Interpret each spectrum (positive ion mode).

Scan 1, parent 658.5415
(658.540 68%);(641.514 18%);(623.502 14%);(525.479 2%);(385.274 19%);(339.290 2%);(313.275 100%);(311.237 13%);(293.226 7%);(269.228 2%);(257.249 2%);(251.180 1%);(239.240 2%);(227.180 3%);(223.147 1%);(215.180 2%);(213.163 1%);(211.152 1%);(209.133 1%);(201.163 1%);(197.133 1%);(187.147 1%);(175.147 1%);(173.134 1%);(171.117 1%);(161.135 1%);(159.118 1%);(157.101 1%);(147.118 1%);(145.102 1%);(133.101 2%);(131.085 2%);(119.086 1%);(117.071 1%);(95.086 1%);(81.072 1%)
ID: [M+NH4]+ of DG 16:0_22:6, C41H68O5 (rule-based lipid annotation). RT = 7.4 min.
Peaks:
- 293.226: C22H29+
- 311.237: C22H31O+
- 313.275: C19H37O3+
- 385.274: C25H37O3+
- 623.502: C41H67O4+ loss of H2O + NH3
- 641.514: C41H69O5+ loss of NH3
- 658.540: C41H72NO5+ precursor

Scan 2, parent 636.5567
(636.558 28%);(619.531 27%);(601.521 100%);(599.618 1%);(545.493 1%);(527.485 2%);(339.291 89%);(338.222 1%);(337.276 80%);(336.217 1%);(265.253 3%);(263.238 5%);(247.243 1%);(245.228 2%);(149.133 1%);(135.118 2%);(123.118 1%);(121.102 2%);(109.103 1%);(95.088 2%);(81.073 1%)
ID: Lipid: DG 18:1_18:2 (C39H70O5, [M+NH4]+). RT = 7.6 min.
Peaks:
- 263.238: C18H31O+
- 337.276: C21H37O3+
- 339.291: C21H39O3+
- 601.521: C39H69O4+ loss of H2O + NH3
- 619.531: C39H71O5+ loss of NH3
- 636.558: C39H74NO5+ precursor

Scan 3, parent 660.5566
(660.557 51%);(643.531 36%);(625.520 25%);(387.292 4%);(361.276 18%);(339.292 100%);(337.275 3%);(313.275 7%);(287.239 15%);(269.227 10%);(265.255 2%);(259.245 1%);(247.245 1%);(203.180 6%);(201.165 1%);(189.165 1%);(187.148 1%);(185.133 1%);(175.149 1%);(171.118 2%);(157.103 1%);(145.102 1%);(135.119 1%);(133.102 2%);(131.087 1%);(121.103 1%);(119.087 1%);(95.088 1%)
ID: Level 3: DG 18:1_20:4 | C41H70O5 | [M+NH4]+. Chain lengths come from the fragments; sn-positions and double-bond positions are open. RT = 7.6 min.
Peaks:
- 203.180: C15H23+
- 269.227: C20H29+
- 287.239: C20H31O+
- 313.275: C19H37O3+
- 339.292: C21H39O3+
- 361.276: C23H37O3+
- 387.292: C25H39O3+
- 625.520: C41H69O4+ loss of H2O + NH3
- 643.531: C41H71O5+ loss of NH3
- 660.557: C41H74NO5+ precursor

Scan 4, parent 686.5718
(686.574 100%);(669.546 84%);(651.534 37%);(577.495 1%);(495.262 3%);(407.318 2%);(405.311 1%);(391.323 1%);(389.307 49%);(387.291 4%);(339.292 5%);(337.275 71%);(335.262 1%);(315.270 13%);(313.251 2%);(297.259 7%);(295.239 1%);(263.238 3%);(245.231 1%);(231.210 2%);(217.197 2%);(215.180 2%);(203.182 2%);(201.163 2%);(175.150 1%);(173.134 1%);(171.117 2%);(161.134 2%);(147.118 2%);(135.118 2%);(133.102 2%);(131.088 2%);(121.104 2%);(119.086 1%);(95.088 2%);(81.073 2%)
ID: Lipid: DG 18:2_22:4 (C43H72O5, [M+NH4]+). RT = 7.6 min.
Peaks:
- 297.259: C22H33+
- 315.270: C22H35O+
- 337.275: C21H37O3+
- 339.292: C21H39O3+
- 387.291: C25H39O3+
- 389.307: C25H41O3+
- 651.534: C43H71O4+ loss of H2O + NH3
- 669.546: C43H73O5+ loss of NH3
- 686.574: C43H76NO5+ precursor

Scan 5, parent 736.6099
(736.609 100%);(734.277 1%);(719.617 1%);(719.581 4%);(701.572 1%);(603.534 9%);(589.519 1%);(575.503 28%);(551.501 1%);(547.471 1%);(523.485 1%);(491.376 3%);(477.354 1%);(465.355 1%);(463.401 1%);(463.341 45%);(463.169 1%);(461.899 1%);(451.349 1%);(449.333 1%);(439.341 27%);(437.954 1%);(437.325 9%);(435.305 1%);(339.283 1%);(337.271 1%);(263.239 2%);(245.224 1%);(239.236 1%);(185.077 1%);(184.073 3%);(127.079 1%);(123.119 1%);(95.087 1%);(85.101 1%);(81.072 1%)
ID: Best ion formula, uncertain: C44H82NO7+. RT = 7.9 min.
Ranked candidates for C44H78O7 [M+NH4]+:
- CCC=CCCCCOC(CCCCC(=O)OCC(CO)COC(=O)CCCCCCCC=CCC=CCCCCC)OCCCCC=CCC, p=15%
- CCCCCC=CCC=CCCCCCCCC(=O)OCC(CO)COC(=O)CCC(OCCC=CCCCCC)OCCC=CCCCCC, p=13%
- something else, p=72%
Peaks:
- 437.325: C26H45O5+
- 439.341: C26H47O5+
- 463.341: C28H47O5+
- 491.376: C30H51O5+
- 575.503: C37H67O4+
- 603.534: C39H71O4+
- 719.581: C44H79O7+ loss of NH3
- 736.609: C44H82NO7+ precursor

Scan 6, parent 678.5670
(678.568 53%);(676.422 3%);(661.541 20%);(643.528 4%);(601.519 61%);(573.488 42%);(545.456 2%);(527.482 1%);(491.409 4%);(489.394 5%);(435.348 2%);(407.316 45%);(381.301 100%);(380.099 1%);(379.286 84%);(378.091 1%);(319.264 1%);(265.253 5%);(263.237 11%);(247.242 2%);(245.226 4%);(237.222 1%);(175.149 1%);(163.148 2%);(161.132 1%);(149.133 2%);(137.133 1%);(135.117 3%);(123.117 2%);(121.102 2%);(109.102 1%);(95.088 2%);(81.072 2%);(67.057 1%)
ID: Lipid: TG 38:3 (C41H72O6, [M+NH4]+). RT = 8.1 min.
Peaks:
- 263.237: C18H31O+
- 265.253: C18H33O+
- 379.286: C23H39O4+
- 381.301: C23H41O4+
- 407.316: C25H43O4+
- 489.394: C31H53O4+
- 573.488: C37H65O4+
- 601.519: C39H69O4+ loss of C2H7NO2
- 643.528: C41H71O5+ loss of H2O + NH3
- 661.541: C41H73O6+ loss of NH3
- 678.568: C41H76NO6+ precursor

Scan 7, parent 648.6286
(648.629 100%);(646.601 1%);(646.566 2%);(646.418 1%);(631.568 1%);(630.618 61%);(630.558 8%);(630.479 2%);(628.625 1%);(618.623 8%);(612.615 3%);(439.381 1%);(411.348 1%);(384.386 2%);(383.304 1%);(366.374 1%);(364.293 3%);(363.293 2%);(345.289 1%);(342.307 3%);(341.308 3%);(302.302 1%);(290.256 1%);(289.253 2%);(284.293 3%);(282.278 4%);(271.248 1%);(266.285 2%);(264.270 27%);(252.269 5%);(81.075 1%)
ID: ceramide; Cer 18:1;O2/24:1; C42H81NO3; [M+H]+. Double-bond positions are not determined. RT = 8.3 min.
Peaks:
- 252.269: C17H34N+
- 264.270: C18H34N+
- 341.308: C21H41O3+
- 618.623: C41H80NO2+ loss of CH2O
- 630.618: C42H80NO2+ loss of H2O
- 648.629: C42H82NO3+ precursor

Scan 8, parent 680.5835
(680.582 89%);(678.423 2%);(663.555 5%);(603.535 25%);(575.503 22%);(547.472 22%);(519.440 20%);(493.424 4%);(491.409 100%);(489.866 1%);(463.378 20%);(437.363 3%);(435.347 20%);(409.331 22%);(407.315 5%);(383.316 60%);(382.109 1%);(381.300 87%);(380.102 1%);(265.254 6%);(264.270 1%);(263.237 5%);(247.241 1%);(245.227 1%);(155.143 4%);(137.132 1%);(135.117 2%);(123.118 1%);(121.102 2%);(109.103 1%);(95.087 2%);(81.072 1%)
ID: Level 3: TG 38:2 | C41H74O6 | [M+NH4]+. RT = 8.4 min.
Peaks:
- 155.143: C10H19O+
- 263.237: C18H31O+
- 265.254: C18H33O+
- 381.300: C23H41O4+
- 383.316: C23H43O4+
- 407.315: C25H43O4+
- 409.331: C25H45O4+
- 435.347: C27H47O4+
- 463.378: C29H51O4+
- 491.409: C31H55O4+
- 519.440: C33H59O4+
- 547.472: C35H63O4+
- 575.503: C37H67O4+
- 603.535: C39H71O4+ loss of C2H7NO2
- 663.555: C41H75O6+ loss of NH3
- 680.582: C41H78NO6+ precursor

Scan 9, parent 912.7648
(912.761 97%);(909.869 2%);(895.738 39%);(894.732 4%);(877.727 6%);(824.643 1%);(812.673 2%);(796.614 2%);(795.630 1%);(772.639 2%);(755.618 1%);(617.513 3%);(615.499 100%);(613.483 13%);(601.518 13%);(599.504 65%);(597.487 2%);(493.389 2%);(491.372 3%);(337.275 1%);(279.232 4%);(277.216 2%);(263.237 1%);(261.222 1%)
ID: Ion formula C57H102NO7+; adduct and structure open. Class: Glycerolipids. RT = 9.1 min.
Peaks:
- 279.232: C18H31O2+
- 599.504: C39H67O4+
- 601.518: C39H69O4+
- 613.483: C39H65O5+
- 615.499: C39H67O5+
- 877.727: C57H97O6+ loss of H2O + NH3
- 895.738: C57H99O7+ loss of NH3
- 912.761: C57H102NO7+ precursor

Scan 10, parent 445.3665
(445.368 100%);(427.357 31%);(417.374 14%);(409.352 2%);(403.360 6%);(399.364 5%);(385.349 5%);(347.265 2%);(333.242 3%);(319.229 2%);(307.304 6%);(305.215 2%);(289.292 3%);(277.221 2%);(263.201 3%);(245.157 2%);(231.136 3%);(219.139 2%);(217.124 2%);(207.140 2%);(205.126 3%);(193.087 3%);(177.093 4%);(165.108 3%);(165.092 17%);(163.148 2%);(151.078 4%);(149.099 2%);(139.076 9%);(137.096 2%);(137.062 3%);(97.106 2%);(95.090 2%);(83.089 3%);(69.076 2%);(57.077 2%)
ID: Ion formula C29H49O3+; adduct and structure open. RT = 9.8 min.
Peaks:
- 137.096: C9H13O+
- 139.076: C8H11O2+
- 163.148: C12H19+
- 165.092: C10H13O2+
- 177.093: C11H13O2+
- 193.087: C11H13O3+
- 207.140: C13H19O2+
- 217.124: C14H17O2+
- 219.139: C14H19O2+
- 263.201: C17H27O2+
- 289.292: C21H37+
- 319.229: C20H31O3+
- 333.242: C21H33O3+
- 385.349: C27H45O+ loss of C2H4O2
- 399.364: C28H47O+ loss of CH2O2
- 403.360: C27H47O2+ loss of C2H2O
- 417.374: C28H49O2+ loss of CO
- 427.357: C29H47O2+ loss of H2O
- 445.368: C29H49O3+ precursor

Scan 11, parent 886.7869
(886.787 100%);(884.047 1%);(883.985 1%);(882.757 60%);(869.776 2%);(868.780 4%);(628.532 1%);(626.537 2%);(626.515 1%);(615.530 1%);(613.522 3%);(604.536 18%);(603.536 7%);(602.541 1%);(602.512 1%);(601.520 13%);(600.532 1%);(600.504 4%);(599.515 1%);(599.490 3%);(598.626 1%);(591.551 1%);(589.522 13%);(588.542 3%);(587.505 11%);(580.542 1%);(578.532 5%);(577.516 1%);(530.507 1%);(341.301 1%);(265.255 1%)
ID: triacylglycerol; TG 53:4; C56H100O6; [M+NH4]+. RT = 10.6 min.
Peaks:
- 587.505: C38H67O4+
- 589.522: C38H69O4+
- 600.504: C38H66NO4+
- 601.520: C39H69O4+
- 603.536: C39H71O4+
- 613.522: C40H69O4+
- 868.780: C56H102NO5+ loss of H2O
- 886.787: C56H104NO6+ precursor

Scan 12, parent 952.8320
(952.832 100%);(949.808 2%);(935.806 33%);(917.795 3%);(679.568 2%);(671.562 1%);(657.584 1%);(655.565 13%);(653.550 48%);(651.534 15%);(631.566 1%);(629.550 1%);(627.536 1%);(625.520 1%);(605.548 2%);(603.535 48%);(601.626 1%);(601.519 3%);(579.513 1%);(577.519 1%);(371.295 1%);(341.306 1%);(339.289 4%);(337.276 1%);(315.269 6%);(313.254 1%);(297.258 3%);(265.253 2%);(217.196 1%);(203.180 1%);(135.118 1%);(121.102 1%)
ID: [M+NH4]+ of TG 58:6, C61H106O6 (rule-based lipid annotation). RT = 10.6 min.
Peaks:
- 297.258: C22H33+
- 315.269: C22H35O+
- 339.289: C21H39O3+
- 601.519: C39H69O4+
- 603.535: C39H71O4+
- 651.534: C43H71O4+
- 653.550: C43H73O4+
- 655.565: C43H75O4+
- 917.795: C61H105O5+ loss of H2O + NH3
- 935.806: C61H107O6+ loss of NH3
- 952.832: C61H110NO6+ precursor

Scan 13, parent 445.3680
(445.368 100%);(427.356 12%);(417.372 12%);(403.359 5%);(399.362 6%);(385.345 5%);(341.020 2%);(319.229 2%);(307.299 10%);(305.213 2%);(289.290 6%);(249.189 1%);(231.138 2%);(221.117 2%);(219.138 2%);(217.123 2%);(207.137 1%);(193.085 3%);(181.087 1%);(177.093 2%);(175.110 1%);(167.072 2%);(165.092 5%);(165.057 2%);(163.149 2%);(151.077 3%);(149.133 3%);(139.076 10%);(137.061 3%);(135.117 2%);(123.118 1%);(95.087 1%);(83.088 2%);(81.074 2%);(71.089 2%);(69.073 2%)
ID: Ion formula C29H49O3+; adduct and structure open. RT = 10.7 min.
Peaks:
- 123.118: C9H15+
- 135.117: C10H15+
- 139.076: C8H11O2+
- 149.133: C11H17+
- 151.077: C9H11O2+
- 163.149: C12H19+
- 165.092: C10H13O2+
- 177.093: C11H13O2+
- 181.087: C10H13O3+
- 193.085: C11H13O3+
- 207.137: C13H19O2+
- 217.123: C14H17O2+
- 219.138: C14H19O2+
- 221.117: C13H17O3+
- 231.138: C15H19O2+
- 289.290: C21H37+
- 305.213: C19H29O3+
- 307.299: C21H39O+
- 319.229: C20H31O3+
- 399.362: C28H47O+ loss of CH2O2
- 403.359: C27H47O2+ loss of C2H2O
- 417.372: C28H49O2+ loss of CO
- 427.356: C29H47O2+ loss of H2O
- 445.368: C29H49O3+ precursor

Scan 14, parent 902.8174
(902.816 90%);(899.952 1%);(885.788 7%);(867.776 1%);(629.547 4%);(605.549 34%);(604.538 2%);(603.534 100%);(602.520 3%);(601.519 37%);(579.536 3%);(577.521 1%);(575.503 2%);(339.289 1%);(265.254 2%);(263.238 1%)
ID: [M+NH4]+ of TG 54:3, C57H104O6 (rule-based lipid annotation). RT = 10.8 min.
Peaks:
- 601.519: C39H69O4+
- 603.534: C39H71O4+
- 605.549: C39H73O4+
- 885.788: C57H105O6+ loss of NH3
- 902.816: C57H108NO6+ precursor

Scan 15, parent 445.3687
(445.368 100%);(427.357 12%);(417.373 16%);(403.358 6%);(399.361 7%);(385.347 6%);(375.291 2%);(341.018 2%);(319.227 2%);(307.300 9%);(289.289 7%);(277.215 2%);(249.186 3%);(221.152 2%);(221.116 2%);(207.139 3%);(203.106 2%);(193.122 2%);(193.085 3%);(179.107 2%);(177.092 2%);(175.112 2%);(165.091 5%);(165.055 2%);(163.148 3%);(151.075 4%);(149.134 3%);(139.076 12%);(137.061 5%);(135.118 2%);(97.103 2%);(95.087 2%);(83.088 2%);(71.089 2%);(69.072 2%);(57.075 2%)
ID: Ion formula C29H49O3+; adduct and structure open. RT = 10.9 min.
Peaks:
- 95.087: C7H11+
- 135.118: C10H15+
- 137.061: C8H9O2+
- 139.076: C8H11O2+
- 149.134: C11H17+
- 151.075: C9H11O2+
- 163.148: C12H19+
- 165.055: C9H9O3+
- 165.091: C10H13O2+
- 175.112: C12H15O+
- 177.092: C11H13O2+
- 179.107: C11H15O2+
- 193.122: C12H17O2+
- 203.106: C13H15O2+
- 207.139: C13H19O2+
- 221.116: C13H17O3+
- 249.186: C16H25O2+
- 277.215: C18H29O2+
- 289.289: C21H37+
- 307.300: C21H39O+
- 319.227: C20H31O3+
- 375.291: C24H39O3+ loss of C5H10
- 385.347: C27H45O+ loss of C2H4O2
- 399.361: C28H47O+ loss of CH2O2
- 403.358: C27H47O2+ loss of C2H2O
- 417.373: C28H49O2+ loss of CO
- 427.357: C29H47O2+ loss of H2O
- 445.368: C29H49O3+ precursor

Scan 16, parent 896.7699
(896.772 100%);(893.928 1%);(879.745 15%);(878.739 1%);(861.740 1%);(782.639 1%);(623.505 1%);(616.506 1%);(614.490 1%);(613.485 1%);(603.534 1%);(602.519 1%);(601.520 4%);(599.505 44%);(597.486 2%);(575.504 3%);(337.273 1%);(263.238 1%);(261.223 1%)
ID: Lipid: TG 54:6 (C57H98O6, [M+NH4]+). RT = 11.2 min.
Peaks:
- 575.504: C37H67O4+
- 597.486: C39H65O4+
- 599.505: C39H67O4+
- 601.520: C39H69O4+
- 879.745: C57H99O6+ loss of NH3
- 896.772: C57H102NO6+ precursor

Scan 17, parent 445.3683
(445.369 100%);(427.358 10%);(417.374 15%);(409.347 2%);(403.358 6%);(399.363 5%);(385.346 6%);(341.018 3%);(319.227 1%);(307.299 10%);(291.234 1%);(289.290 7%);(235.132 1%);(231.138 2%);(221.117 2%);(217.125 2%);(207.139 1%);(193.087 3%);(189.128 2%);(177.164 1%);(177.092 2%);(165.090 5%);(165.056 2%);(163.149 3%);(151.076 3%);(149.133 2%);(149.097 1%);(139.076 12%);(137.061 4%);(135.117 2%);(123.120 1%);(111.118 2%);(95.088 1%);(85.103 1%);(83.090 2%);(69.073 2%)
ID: Ion formula C29H49O3+; adduct and structure open. RT = 11.3 min.
Peaks:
- 135.117: C10H15+
- 139.076: C8H11O2+
- 149.097: C10H13O+
- 149.133: C11H17+
- 151.076: C9H11O2+
- 163.149: C12H19+
- 165.056: C9H9O3+
- 177.092: C11H13O2+
- 177.164: C13H21+
- 189.128: C13H17O+
- 193.087: C11H13O3+
- 207.139: C13H19O2+
- 221.117: C13H17O3+
- 231.138: C15H19O2+
- 289.290: C21H37+
- 291.234: C19H31O2+
- 307.299: C21H39O+
- 319.227: C20H31O3+
- 385.346: C27H45O+ loss of C2H4O2
- 399.363: C28H47O+ loss of CH2O2
- 403.358: C27H47O2+ loss of C2H2O
- 409.347: C29H45O+ loss of 2 H2O
- 417.374: C28H49O2+ loss of CO
- 427.358: C29H47O2+ loss of H2O
- 445.369: C29H49O3+ precursor

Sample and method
Organism listed for the study: Homo sapiens/Rattus norvegicus
This injection: method: QTOF positive mode
Title: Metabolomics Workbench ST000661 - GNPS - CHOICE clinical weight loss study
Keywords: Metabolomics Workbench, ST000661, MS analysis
